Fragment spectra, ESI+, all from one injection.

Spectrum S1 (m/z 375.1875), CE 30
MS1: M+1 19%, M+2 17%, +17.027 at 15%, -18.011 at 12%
s (> 40 %): 86.0969 [C5H12N+]
m (10–40 %): 201.1236 [C9H17N2O3+ loss of C6H10N2O4] / 294.1453 [C14H20N3O4+ loss of CH7NO3] / 84.0449 [C4H6NO+] / 132.1019 [C6H14NO2+] / 357.1773 [C15H25N4O6+ loss of H2O] / 375.1899 [precursor] / 229.1180 [C10H17N2O4+ loss of C5H10N2O3] / 286.1402 [C12H20N3O5+ loss of C3H7NO2] / 226.0827 [C9H12N3O4+ loss of C6H15NO3] / 84.0813 [C5H10N+] / 244.0932 [C9H14N3O5+ loss of C6H13NO2] / 72.0810 [C4H10N+] / 70.0652 [C4H8N+]
Interpretation: Likely formula C15H26N4O7 ([M+H]+, ion C15H27N4O7+). Elutes at 264 s.

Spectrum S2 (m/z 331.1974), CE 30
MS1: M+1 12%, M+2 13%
s (> 40 %): 86.0969 [C5H12N+] / 132.1021 [C6H14NO2+ loss of C8H13N3O3] / 313.1868 [C14H25N4O4+ loss of H2O]
m (10–40 %): 84.0812 [C5H10N+] / 154.0975 [C7H12N3O+ loss of C7H15NO4] / 70.0652 [C4H8N+] / 182.0936 [C10H14O3+•] / 129.1022 [C6H13N2O+] / 157.1339 [C8H17N2O+ loss of C6H10N2O4] / 208.0967 [C11H14NO3+ loss of C3H13N3O2] / 155.0817 [C7H11N2O2+ loss of C7H16N2O3] / 72.0807 [C4H10N+] / 185.1288 [C9H17N2O2+ loss of C5H10N2O3] / 116.0706 [C5H10NO2+]
Interpretation: Likely formula C14H26N4O5 ([M+H]+, ion C14H27N4O5+). Elutes at 264 s.
Ranked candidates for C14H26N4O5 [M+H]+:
0.11 Gln-Ala-Leu, CC(C)CC(NC(=O)C(C)NC(=O)C(N)CCC(N)=O)C(=O)O
0.89 none of these

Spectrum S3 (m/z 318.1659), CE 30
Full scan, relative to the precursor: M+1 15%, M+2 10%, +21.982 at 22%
s (> 40 %): 201.1236 [C9H17N2O3+ loss of C4H7NO3] / 86.0969 [C5H12N+] / 229.1187 [C10H17N2O4+ loss of C3H7NO2]
m (10–40 %): 70.0652 [C4H8N+] / 84.0813 [C5H10N+]
w (≤ 10 %): 155.1179 [C8H15N2O+ loss of C5H9NO5] / 129.1021 [C6H13N2O+ loss of C7H11NO5] / 72.0807 [C4H10N+] / 300.1355 / 116.0704 [C5H10NO2+] / 130.0863 [C6H12NO2+ loss of C7H12N2O4] / 183.1131 [C9H15N2O2+ loss of C4H9NO4] / 184.0972 [C9H14NO3+ loss of C4H10N2O3] / 244.1657 [C11H22N3O3+ loss of C2H2O3]
Interpretation: Likely formula C13H23N3O6 ([M+H]+, ion C13H24N3O6+). Elutes at 265 s.

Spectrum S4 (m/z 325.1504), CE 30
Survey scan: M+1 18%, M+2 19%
s (> 40 %): 325.1501 [precursor] / 180.0769 [C8H10N3O2+ loss of C6H11NO3] / 166.0612 [C7H8N3O2+ loss of C7H13NO3]
m (10–40 %): 84.0813 [C5H10N+] / 70.0652 [C4H8N+] / 86.0967 [C5H12N+]
w (≤ 10 %): 279.1447 [C13H19N4O3+ loss of CH2O2] / 104.0527 / 110.0711 [C5H8N3+] / 72.0806 [C4H10N+] / 116.0704 [C5H10NO2+] / 156.0771 [C6H10N3O2+ loss of C8H11NO3] / 56.0497 [C3H6N+] / 120.0807 [C8H10N+]
Interpretation: Tentative composition C14H21N4O5+. Elutes at 267 s.

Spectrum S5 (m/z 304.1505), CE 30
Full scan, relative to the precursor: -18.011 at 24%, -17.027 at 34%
s (> 40 %): 86.0969 [C5H12N+] / 132.1020 [C6H14NO2+ loss of C6H8N2O4]
m (10–40 %): 240.1342 [C11H18N3O3+ loss of CH2O2 + H2O] / 84.0813 [C5H10N+] / 70.0652 [C4H8N+] / 173.0560 [C6H9N2O4+ loss of C6H13NO2] / 145.0609 [C5H9N2O3+ loss of C7H13NO3] / 136.0759 [C8H10NO+ loss of C4H12N2O5] / 127.0502 [C5H7N2O2+ loss of C7H15NO4] / 72.0809 [C4H10N+] / 70.0287 [C3H4NO+] / 143.1182 [C7H15N2O+ loss of C5H7NO5] / 189.1231 [C8H17N2O3+ loss of C4H5NO3] / 286.1392 [C12H20N3O5+ loss of H2O]
Interpretation: Likely formula C12H21N3O6 ([M+H]+, ion C12H22N3O6+). Elutes at 268 s.

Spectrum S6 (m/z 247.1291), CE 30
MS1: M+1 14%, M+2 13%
s (> 40 %): 201.1236 [C9H17N2O3+ loss of CH2O2] / 86.0969 [C5H12N+ loss of C5H7NO5] / 132.1022 [C6H14NO2+ loss of C4H5NO3] / 229.0720
m (10–40 %): 247.1292 [precursor] / 88.0397 [C3H6NO2+ loss of C7H13NO3] / 212.0912 [C10H14NO4+ loss of H2O + NH3] / 166.0865 [C9H12NO2+ loss of CH7NO3] / 183.0675 / 229.1189 [C10H17N2O4+ loss of H2O] / 70.0652 [C4H8N+ loss of C6H11NO5] / 84.0813 [C5H10N+ loss of C5H9NO5] / 141.1025 [C7H13N2O+ loss of C3H6O4] / 69.0700 [C5H9+ loss of C5H10N2O5]
Interpretation: Ion formula C10H19N2O5+; adduct and structure open. Elutes at 268 s.

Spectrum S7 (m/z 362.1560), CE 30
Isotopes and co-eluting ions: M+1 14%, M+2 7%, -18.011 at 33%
s (> 40 %): 231.0614 [C8H11N2O6+ loss of C6H13NO2] / 86.0969 [C5H12N+] / 156.0770 [C6H10N3O2+] / 185.0559 [C7H9N2O4+ loss of C7H15NO4] / 132.1021 [C6H14NO2+]
m (10–40 %): 88.0398 [C3H6NO2+] / 158.0450 [C6H8NO4+] / 362.1575 [precursor] / 203.0665 [C7H11N2O5+ loss of C7H13NO3] / 110.0713 [C5H8N3+] / 298.1400 [C13H20N3O5+ loss of CH2O2 + H2O] / 70.0289 [C3H4NO+] / 247.1292 [C10H19N2O5+ loss of C4H5NO3] / 201.1237 [C9H17N2O3+ loss of C5H7NO5]
Interpretation: Likely formula C14H23N3O8 ([M+H]+, ion C14H24N3O8+). Elutes at 269 s.
Ranked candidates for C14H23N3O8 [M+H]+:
0.12 Asp-Asp-Ile, CCC(C)C(NC(=O)C(CC(=O)O)NC(=O)C(N)CC(=O)O)C(=O)O
0.11 Asp-Asp-Leu, CC(C)CC(NC(=O)C(CC(=O)O)NC(=O)C(N)CC(=O)O)C(=O)O
0.77 none of these

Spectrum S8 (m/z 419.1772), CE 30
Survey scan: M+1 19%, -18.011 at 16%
s (> 40 %): 288.0828 [C10H14N3O7+ loss of C6H13NO2] / 419.1772 [precursor] / 86.0969 [C5H12N+] / 173.0559 [C6H9N2O4+]
m (10–40 %): 247.1299 [C10H19N2O5+ loss of C6H8N2O4] / 70.0651 [C4H8N+] / 132.1020 [C6H14NO2+] / 355.1618 [C15H23N4O6+ loss of CH2O2 + H2O] / 127.0504 [C5H7N2O2+] / 70.0290 [C3H4NO+] / 84.0814 [C5H10N+] / 145.0611 [C5H9N2O3+] / 373.1722 [C15H25N4O7+ loss of CH2O2] / 88.0396 [C3H6NO2+]
Interpretation: Likely formula C16H26N4O9 ([M+H]+, ion C16H27N4O9+). Class: Polypeptides. Elutes at 272 s.

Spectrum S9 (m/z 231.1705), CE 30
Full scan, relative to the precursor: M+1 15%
s (> 40 %): 72.0808 [C4H10N+ loss of C7H13NO3]
m (10–40 %): 231.1706 [precursor]
w (≤ 10 %): 132.1020 [C6H14NO2+ loss of C5H9NO] / 86.0969 [C5H12N+ loss of C6H11NO3] / 55.0545 [C4H7+ loss of C7H16N2O3] / 185.1650 [C10H21N2O+ loss of CH2O2]
Interpretation: Likely formula C11H22N2O3 ([M+H]+, ion C11H23N2O3+). Elutes at 272 s.
Ranked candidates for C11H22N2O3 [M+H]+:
0.08 Valylleucine, CC(C)CC(NC(=O)C(N)C(C)C)C(=O)O
0.05 ValylIsoleucine, CCC(C)C(NC(=O)C(N)C(C)C)C(=O)O
0.87 none of these

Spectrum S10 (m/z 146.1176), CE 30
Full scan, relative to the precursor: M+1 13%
s (> 40 %): 86.0969 [C5H12N+ loss of C2H4O2] / 118.0651
m (10–40 %): 119.0715
w (≤ 10 %): 121.9663 / 69.0700 [C5H9+ loss of C2H7NO2]
Interpretation: Ion formula C7H16NO2+; adduct and structure open. Elutes at 273 s.

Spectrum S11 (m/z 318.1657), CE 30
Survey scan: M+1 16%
s (> 40 %): 86.0969 [C5H12N+] / 187.0714 [C7H11N2O4+ loss of C6H13NO2] / 159.0765 [C6H11N2O3+ loss of C7H13NO3] / 132.1021 [C6H14NO2+ loss of C7H10N2O4] / 189.1236 [C8H17N2O3+ loss of C5H7NO3] / 143.1180 [C7H15N2O+ loss of C6H9NO5]
m (10–40 %): 84.0812 [C5H10N+] / 72.0808 [C4H10N+] / 141.0663 [C6H9N2O2+ loss of C7H15NO4] / 70.0652 [C4H8N+] / 84.0448 [C4H6NO+] / 201.0875 [C8H13N2O4+ loss of C5H11NO2] / 173.0927 [C7H13N2O3+ loss of C6H11NO3] / 129.1025 [C6H13N2O+ loss of C7H11NO5]
Interpretation: Likely formula C13H23N3O6 ([M+H]+, ion C13H24N3O6+). Class: Carboxylic acids and derivatives. Elutes at 273 s.
Ranked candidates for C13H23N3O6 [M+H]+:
0.16 Glu-Gly-Leu, CC(C)CC(NC(=O)CNC(=O)C(N)CCC(=O)O)C(=O)O
0.08 Glu-Gly-Ile, CCC(C)C(NC(=O)CNC(=O)C(N)CCC(=O)O)C(=O)O
0.76 none of these

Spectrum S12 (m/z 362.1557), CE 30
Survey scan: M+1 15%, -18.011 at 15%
s (> 40 %): 231.0613 [C8H11N2O6+ loss of C6H13NO2] / 86.0969 [C5H12N+] / 88.0397 [C3H6NO2+] / 185.0559 [C7H9N2O4+ loss of C7H15NO4] / 132.1020 [C6H14NO2+]
m (10–40 %): 158.0450 [C6H8NO4+] / 203.0665 [C7H11N2O5+ loss of C7H13NO3] / 362.1562 [precursor] / 70.0289 [C3H4NO+] / 298.1405 [C13H20N3O5+ loss of CH2O2 + H2O] / 247.1287 [C10H19N2O5+ loss of C4H5NO3] / 130.0499 [C5H8NO3+]
w (≤ 10 %): 201.1234 [C9H17N2O3+ loss of C5H7NO5] / 344.1448 [C14H22N3O7+ loss of H2O]
Interpretation: Likely formula C14H23N3O8 ([M+H]+, ion C14H24N3O8+). Elutes at 273 s.
Ranked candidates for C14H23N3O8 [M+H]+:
0.12 Asp-Asp-Ile, CCC(C)C(NC(=O)C(CC(=O)O)NC(=O)C(N)CC(=O)O)C(=O)O
0.11 Asp-Asp-Leu, CC(C)CC(NC(=O)C(CC(=O)O)NC(=O)C(N)CC(=O)O)C(=O)O
0.77 none of these

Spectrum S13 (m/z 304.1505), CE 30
s (> 40 %): 159.1129 [C7H15N2O2+ loss of C5H7NO4] / 187.1079 [C8H15N2O3+ loss of C4H7NO3]
m (10–40 %): 72.0808 [C4H10N+]
w (≤ 10 %): 114.0914 [C6H12NO+ loss of C6H10N2O5] / 60.0446 [C2H6NO+] / 87.0558 [C3H7N2O+] / 118.0862 [C5H12NO2+ loss of C7H10N2O4] / 86.0970
Interpretation: Likely formula C12H21N3O6 ([M+H]+, ion C12H22N3O6+). Elutes at 273 s.

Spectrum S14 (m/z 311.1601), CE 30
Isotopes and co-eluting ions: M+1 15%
s (> 40 %): 311.1603 [precursor]
m (10–40 %): 140.0708 [C7H10NO2+ loss of C8H13NO3] / 84.0813 [C5H10N+]
w (≤ 10 %): 130.0865 [C6H12NO2+ loss of C9H11NO3] / 86.0968 [C5H12N+] / 269.1490 [C13H21N2O4+ loss of C2H2O] / 126.0912 [C7H12NO+ loss of C8H11NO4] / 154.0862 [C8H12NO2+ loss of C7H11NO3] / 60.0445 [C2H6NO+] / 70.0651 [C4H8N+] / 224.1281 [C12H18NO3+ loss of C3H5NO2] / 166.0977 / 209.9465 / 128.1069 [C7H14NO+ loss of C8H9NO4]
Interpretation: Likely formula C15H22N2O5 ([M+H]+, ion C15H23N2O5+). Class: Carboxylic acids and derivatives. Elutes at 275 s.
Ranked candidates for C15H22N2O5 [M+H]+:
0.07 COc1cn(CCCCC(NC(C)=O)C(=O)O)c(C)cc1=O (in silico)
0.03 CCc1c(O)c(=O)ccn1CCCCC(NC(C)=O)C(=O)O (in silico)
0.90 none of these

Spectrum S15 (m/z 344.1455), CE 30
s (> 40 %): 183.1131 [C9H15N2O2+ loss of C5H7NO5] / 70.0653 [C4H8N+] / 86.0969 [C5H12N+] / 155.1180 [C8H15N2O+ loss of C6H7NO6] / 72.0808 [C4H10N+] / 110.0714 [C5H8N3+] / 84.0812 [C5H10N+]
m (10–40 %): 74.0600 [C3H8NO+] / 116.0707 [C5H10NO2+] / 285.1402 / 84.0450 [C4H6NO+] / 129.1027 [C6H13N2O+] / 60.0447 [C2H6NO+] / 175.1195
Interpretation: Ion formula C14H22N3O7+; adduct and structure open. Another ion of the same compound would help confirm this. Elutes at 275 s.

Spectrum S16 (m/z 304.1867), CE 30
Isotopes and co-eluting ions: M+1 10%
s (> 40 %): 159.1130 [C7H15N2O2+ loss of C6H11NO3] / 187.1080 [C8H15N2O3+ loss of C5H11NO2]
m (10–40 %): 86.0969 [C5H12N+] / 72.0808 [C4H10N+] / 132.1020 [C6H14NO2+ loss of C7H12N2O3] / 240.1344 [C11H18N3O3+ loss of C2H8O2] / 173.0561 [C6H9N2O4+ loss of C7H17NO] / 145.0610 [C5H9N2O3+ loss of C8H17NO2]
w (≤ 10 %): 127.0502 [C5H7N2O2+ loss of C8H19NO3] / 189.1234 [C8H17N2O3+ loss of C5H9NO2] / 114.0913 [C6H12NO+ loss of C7H14N2O4] / 143.1180 [C7H15N2O+ loss of C6H11NO4] / 70.0288 [C3H4NO+] / 60.0446 [C2H6NO+]
Interpretation: Likely formula C13H25N3O5 ([M+H]+, ion C13H26N3O5+). Elutes at 275 s.
Ranked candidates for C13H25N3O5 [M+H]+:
0.32 Ser-Val-Val, CC(C)C(NC(=O)C(NC(=O)C(N)CO)C(C)C)C(=O)O
0.68 none of these

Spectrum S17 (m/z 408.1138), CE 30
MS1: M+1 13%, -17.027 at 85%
s (> 40 %): 181.0496 [C9H9O4+]
m (10–40 %): 72.0808 / 70.0652
w (≤ 10 %): 84.0813 / 244.1659 / 183.1131 / 129.1026 / 201.1234 / 136.0762 / 116.0707 / 86.0970 / 372.2256
Interpretation: Ion formula C15H22NO12+; adduct and structure open. Elutes at 276 s.

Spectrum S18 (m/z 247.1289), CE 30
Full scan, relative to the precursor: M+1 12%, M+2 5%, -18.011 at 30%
s (> 40 %): 201.1235 [C9H17N2O3+ loss of CH2O2] / 86.0969 [C5H12N+ loss of C5H7NO5] / 132.1019 [C6H14NO2+ loss of C4H5NO3] / 212.0918 [C10H14NO4+ loss of H2O + NH3] / 88.0397 [C3H6NO2+ loss of C7H13NO3]
m (10–40 %): 247.1293 [precursor] / 166.0864 [C9H12NO2+ loss of CH7NO3] / 229.1187 [C10H17N2O4+ loss of H2O] / 141.1023 [C7H13N2O+ loss of C3H6O4] / 110.0235 [C5H4NO2+ loss of C5H15NO3] / 183.1130 [C9H15N2O2+ loss of CH2O2 + H2O] / 69.0700 [C5H9+ loss of C5H10N2O5]
w (≤ 10 %): 187.1077 [C8H15N2O3+ loss of C2H4O2] / 156.1019 [C8H14NO2+ loss of C2H5NO3]
Interpretation: Ion formula C10H19N2O5+; adduct and structure open. Elutes at 277 s.

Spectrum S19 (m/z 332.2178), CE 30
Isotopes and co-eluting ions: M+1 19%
s (> 40 %): 86.0969 [C5H12N+] / 185.1650 [C10H21N2O+ loss of C5H9NO4] / 213.1598 [C11H21N2O2+ loss of C4H9NO3] / 72.0808 [C4H10N+]
m (10–40 %): 314.2066 [C15H28N3O4+ loss of H2O]
w (≤ 10 %): 70.0653 [C4H8N+] / 84.0813 [C5H10N+] / 219.1344 [C9H19N2O4+ loss of C6H11NO] / 201.1237 [C9H17N2O3+ loss of C6H13NO2] / 120.0654 [C4H10NO3+] / 120.0806 [C8H10N+] / 116.0706 / 213.1832
Interpretation: Likely formula C15H29N3O5 ([M+H]+, ion C15H30N3O5+). Elutes at 277 s.
Ranked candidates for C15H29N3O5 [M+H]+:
0.09 Leu-Val-Thr, CC(C)CC(N)C(=O)NC(C(=O)NC(C(=O)O)C(C)O)C(C)C
0.03 Ile-Val-Thr, CCC(C)C(N)C(=O)NC(C(=O)NC(C(=O)O)C(C)O)C(C)C
0.88 none of these

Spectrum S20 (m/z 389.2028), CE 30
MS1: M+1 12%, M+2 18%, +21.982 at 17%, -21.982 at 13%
s (> 40 %): 86.0969 [C5H12N+] / 201.1237 [C9H17N2O3+ loss of C7H12N2O4] / 72.0808 [C4H10N+] / 84.0812 [C5H10N+] / 161.0926 [C6H13N2O3+] / 371.1953 / 229.1184 [C10H17N2O4+ loss of C6H12N2O3] / 70.0652 [C4H8N+]
m (10–40 %): 84.0448 [C4H6NO+] / 240.0983 [C10H14N3O4+ loss of C6H15NO3] / 132.1020 [C6H14NO2+] / 129.1021 [C6H13N2O+] / 212.1029 [C9H14N3O3+ loss of C7H15NO4] / 129.0658 [C5H9N2O2+]
Interpretation: Likely formula C16H28N4O7 ([M+H]+, ion C16H29N4O7+). Elutes at 278 s.

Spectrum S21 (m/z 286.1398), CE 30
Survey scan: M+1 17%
s (> 40 %): 197.0922 [C9H13N2O3+ loss of C3H7NO2] / 127.0866 [C6H11N2O+ loss of C6H9NO4]
m (10–40 %): 211.1078 [C10H15N2O3+ loss of C2H5NO2] / 286.1396 [precursor] / 155.0817 [C7H11N2O2+ loss of C5H9NO3]
w (≤ 10 %): 169.0973 [C8H13N2O2+ loss of C4H7NO3] / 86.0969 [C5H12N+] / 90.0553 [C3H8NO2+ loss of C9H12N2O3] / 169.0433 / 141.1024 [C7H13N2O+ loss of C5H7NO4] / 268.1295 [C12H18N3O4+ loss of H2O] / 240.1344 [C11H18N3O3+ loss of CH2O2] / 70.0653 [C4H8N+] / 72.0808 [C4H10N+]
Interpretation: Ion formula C12H20N3O5+; adduct and structure open. Another ion of the same compound would help confirm this. Elutes at 278 s.

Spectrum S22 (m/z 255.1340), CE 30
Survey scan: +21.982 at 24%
s (> 40 %): 255.1341 [precursor] / 134.0965 [C9H12N+ loss of C3H7NO4] / 209.1286 [C11H17N2O2+ loss of CH2O2]
m (10–40 %): 192.1020 [C11H14NO2+ loss of CH5NO2] / 197.1285 [C10H17N2O2+ loss of C2H2O2] / 84.0812 [C5H10N+ loss of C7H9NO4] / 191.1179 [C11H15N2O+ loss of CH2O2 + H2O] / 129.1386 / 146.0965 [C10H12N+ loss of C2H7NO4] / 112.1121 [C7H14N+ loss of C5H5NO4] / 72.0808 [C4H10N+ loss of C8H9NO4]
w (≤ 10 %): 130.0863 [C6H12NO2+ loss of C6H7NO2] / 174.0918 [C11H12NO+ loss of CH7NO3] / 203.2237
Interpretation: Likely formula C12H18N2O4 ([M+H]+, ion C12H19N2O4+). Elutes at 278 s.
Ranked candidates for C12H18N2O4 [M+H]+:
0.09 pyrraline, NC(CCCCn1c(C=O)ccc1CO)C(=O)O
0.05 NC(CCCCn1cccc1C(=O)CO)C(=O)O (in silico)
0.86 none of these

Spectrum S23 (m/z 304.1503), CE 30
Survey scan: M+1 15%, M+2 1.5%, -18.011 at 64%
s (> 40 %): 86.0969 [C5H12N+] / 132.1020 [C6H14NO2+ loss of C6H8N2O4] / 240.1343 [C11H18N3O3+ loss of CH2O2 + H2O]
m (10–40 %): 173.0559 [C6H9N2O4+ loss of C6H13NO2] / 145.0609 [C5H9N2O3+ loss of C7H13NO3] / 127.0502 [C5H7N2O2+ loss of C7H15NO4] / 304.1507 [precursor] / 189.1235 [C8H17N2O3+ loss of C4H5NO3] / 70.0288 [C3H4NO+] / 143.1181 [C7H15N2O+ loss of C5H7NO5] / 286.1398 [C12H20N3O5+ loss of H2O] / 258.1450 [C11H20N3O4+ loss of CH2O2] / 84.0813 [C5H10N+] / 72.0808 [C4H10N+]
Interpretation: Likely formula C12H21N3O6 ([M+H]+, ion C12H22N3O6+). Class: Polypeptides. Elutes at 279 s.
Ranked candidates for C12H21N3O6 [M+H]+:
0.16 Asp-Gly-Leu, CC(C)CC(NC(=O)CNC(=O)C(N)CC(=O)O)C(=O)O
0.09 Asp-Gly-Ile, CCC(C)C(NC(=O)CNC(=O)C(N)CC(=O)O)C(=O)O
0.75 none of these

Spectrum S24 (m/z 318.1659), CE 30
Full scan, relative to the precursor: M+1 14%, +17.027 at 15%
s (> 40 %): 187.0714 [C7H11N2O4+ loss of C6H13NO2] / 159.0765 [C6H11N2O3+ loss of C7H13NO3] / 141.0660 [C6H9N2O2+ loss of C7H15NO4] / 86.0969 [C5H12N+] / 132.1020 [C6H14NO2+ loss of C7H10N2O4]
m (10–40 %): 102.0551 [C4H8NO2+] / 197.1283 [C10H17N2O2+ loss of C3H7NO4] / 84.0448 [C4H6NO+] / 124.0392 [C6H6NO2+ loss of C7H18N2O4] / 84.0815 [C5H10N+]
w (≤ 10 %): 70.0653 [C4H8N+] / 72.0807 [C4H10N+] / 116.0706 [C5H10NO2+] / 243.1338 [C11H19N2O4+ loss of C2H5NO2]
Interpretation: Likely formula C13H23N3O6 ([M+H]+, ion C13H24N3O6+). Elutes at 280 s.
Ranked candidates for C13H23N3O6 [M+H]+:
0.09 Glu-Gly-Ile, CCC(C)C(NC(=O)CNC(=O)C(N)CCC(=O)O)C(=O)O
0.04 Glu-Gly-Leu, CC(C)CC(NC(=O)CNC(=O)C(N)CCC(=O)O)C(=O)O
0.04 Gly-Glu-Ile, CCC(C)C(NC(=O)C(CCC(=O)O)NC(=O)CN)C(=O)O
0.03 Gly-Glu-Leu, CC(C)CC(NC(=O)C(CCC(=O)O)NC(=O)CN)C(=O)O
0.80 none of these

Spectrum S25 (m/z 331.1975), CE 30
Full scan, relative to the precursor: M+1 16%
s (> 40 %): 86.0969 [C5H12N+] / 313.1869 [C14H25N4O4+ loss of H2O] / 132.1020 [C6H14NO2+ loss of C8H13N3O3] / 72.0808 [C4H10N+] / 154.0976 [C7H12N3O+ loss of C7H15NO4] / 159.1129 [C7H15N2O2+ loss of C7H12N2O3]
m (10–40 %): 155.0814 [C7H11N2O2+ loss of C7H16N2O3] / 84.0814 [C5H10N+] / 182.0926 [C8H12N3O2+ loss of C6H15NO3] / 84.0448 [C4H6NO+] / 70.0654 [C4H8N+] / 200.1030 [C8H14N3O3+ loss of C6H13NO2] / 83.0609 [C4H7N2+] / 101.0709 [C4H9N2O+]
Interpretation: Likely formula C14H26N4O5 ([M+H]+, ion C14H27N4O5+). Elutes at 281 s.
Ranked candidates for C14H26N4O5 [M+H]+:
0.11 Gln-Ala-Leu, CC(C)CC(NC(=O)C(C)NC(=O)C(N)CCC(N)=O)C(=O)O
0.89 none of these

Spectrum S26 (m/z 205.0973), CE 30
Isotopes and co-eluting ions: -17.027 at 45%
s (> 40 %): 188.0707 [C11H10NO2+ loss of NH3] / 146.0603 [C9H8NO+ loss of C2H5NO]
m (10–40 %): 120.0808 [C8H10N+ loss of C3H3NO2]
w (≤ 10 %): 205.0970 [precursor] / 177.1027 [C10H13N2O+ loss of CO] / 144.0812 [C10H10N+ loss of CH3NO2] / 159.0920 [C10H11N2+ loss of CH2O2] / 84.0813
Interpretation: Ion formula C11H13N2O2+; adduct and structure open. Elutes at 282 s.

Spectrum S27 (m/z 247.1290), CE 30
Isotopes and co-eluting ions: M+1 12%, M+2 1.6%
s (> 40 %): 86.0968 [C5H12N+ loss of C5H7NO5] / 201.1233 [C9H17N2O3+ loss of CH2O2] / 247.1292 [precursor] / 132.1019 [C6H14NO2+ loss of C4H5NO3]
m (10–40 %): 70.0288 [C3H4NO+ loss of C7H15NO4] / 74.0236 [C2H4NO2+ loss of C8H15NO3]
w (≤ 10 %): 229.1184 [C10H17N2O4+ loss of H2O] / 155.1179 [C8H15N2O+ loss of C2H4O4] / 88.0397 [C3H6NO2+ loss of C7H13NO3]
Interpretation: Ion formula C10H19N2O5+; adduct and structure open. Elutes at 282 s.

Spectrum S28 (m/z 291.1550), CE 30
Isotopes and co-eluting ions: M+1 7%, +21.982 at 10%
s (> 40 %): 132.0655 [C5H10NO3+ loss of C7H13NO3] / 291.1562 [precursor] / 245.1494 [C11H21N2O4+ loss of CH2O2] / 86.0605 [C4H8NO+]
m (10–40 %): 86.0969 [C5H12N+] / 84.0813 [C5H10N+] / 199.1439 [C10H19N2O2+ loss of C2H4O4]
w (≤ 10 %): 110.0714 / 58.0652 [C3H8N+] / 70.0652 [C4H8N+] / 158.1182 [C8H16NO2+ loss of C4H7NO4] / 201.1236 [C9H17N2O3+ loss of C3H6O3] / 227.1395 [C11H19N2O3+ loss of CH2O2 + H2O] / 132.1026 [C6H14NO2+ loss of C6H9NO4]
Interpretation: Likely formula C12H22N2O6 ([M+H]+, ion C12H23N2O6+). Class: Carboxylic acids and derivatives. Elutes at 283 s.

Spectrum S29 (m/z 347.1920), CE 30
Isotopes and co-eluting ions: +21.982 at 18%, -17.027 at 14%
s (> 40 %): 198.0874 [C8H12N3O3+ loss of C6H15NO3] / 86.0969 [C5H12N+] / 203.1393 [C9H19N2O3+ loss of C5H8N2O3] / 70.0654 [C4H8N+]
m (10–40 %): 84.0811 [C5H10N+] / 72.0809 [C4H10N+] / 329.1813 [C14H25N4O5+ loss of H2O] / 120.0807 [C8H10N+] / 151.0757 [C9H11O2+ loss of C5H16N4O4] / 110.0712 [C5H8N3+] / 74.0600 [C3H8NO+] / 129.1025 [C6H13N2O+] / 216.0972 [C8H14N3O4+ loss of C6H13NO2] / 132.1021 [C6H14NO2+]
Interpretation: Likely formula C14H26N4O6 ([M+H]+, ion C14H27N4O6+). Elutes at 283 s.

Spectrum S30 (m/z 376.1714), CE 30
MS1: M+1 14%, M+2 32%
s (> 40 %): 245.0768 [C9H13N2O6+ loss of C6H13NO2] / 217.0821 [C8H13N2O5+ loss of C7H13NO3] / 86.0969 [C5H12N+]
m (10–40 %): 181.0608 [C8H9N2O3+ loss of C7H17NO5] / 70.0652 [C4H8N+] / 102.0551 [C4H8NO2+] / 132.1020 [C6H14NO2+] / 84.0449 [C4H6NO+] / 88.0398 [C3H6NO2+] / 199.0706 [C8H11N2O4+ loss of C7H15NO4]
w (≤ 10 %): 243.1340 [C11H19N2O4+ loss of C4H7NO4] / 84.0814 [C5H10N+] / 72.0808 [C4H10N+] / 332.2090
Interpretation: Likely formula C15H25N3O8 ([M+H]+, ion C15H26N3O8+). Elutes at 283 s.
Ranked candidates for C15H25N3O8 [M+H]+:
0.10 Asp-Glu-Leu, CC(C)CC(NC(=O)C(CCC(=O)O)NC(=O)C(N)CC(=O)O)C(=O)O
0.07 Asp-Glu-Ile, CCC(C)C(NC(=O)C(CCC(=O)O)NC(=O)C(N)CC(=O)O)C(=O)O
0.04 Glu-Asp-Ile, CCC(C)C(NC(=O)C(CC(=O)O)NC(=O)C(N)CCC(=O)O)C(=O)O
0.79 none of these

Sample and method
MS platform: Thermo Q Exactive Orbitrap
Preparation in this study: Intestinal contents lysed in acetonitrile/methanol/ammonium bicarbonate, proteins precipitated with methanol, dried and reconstituted; RPLC positive mode on Hypersil Gold C18, Q Exactive HF Orbitrap, 30 min gradient.
Study design: Mouse intestinal contents were profiled by untargeted metabolomics to see how enterotoxigenic Bacteroides fragilis and its toxin BFT change the gut metabolome.
Sample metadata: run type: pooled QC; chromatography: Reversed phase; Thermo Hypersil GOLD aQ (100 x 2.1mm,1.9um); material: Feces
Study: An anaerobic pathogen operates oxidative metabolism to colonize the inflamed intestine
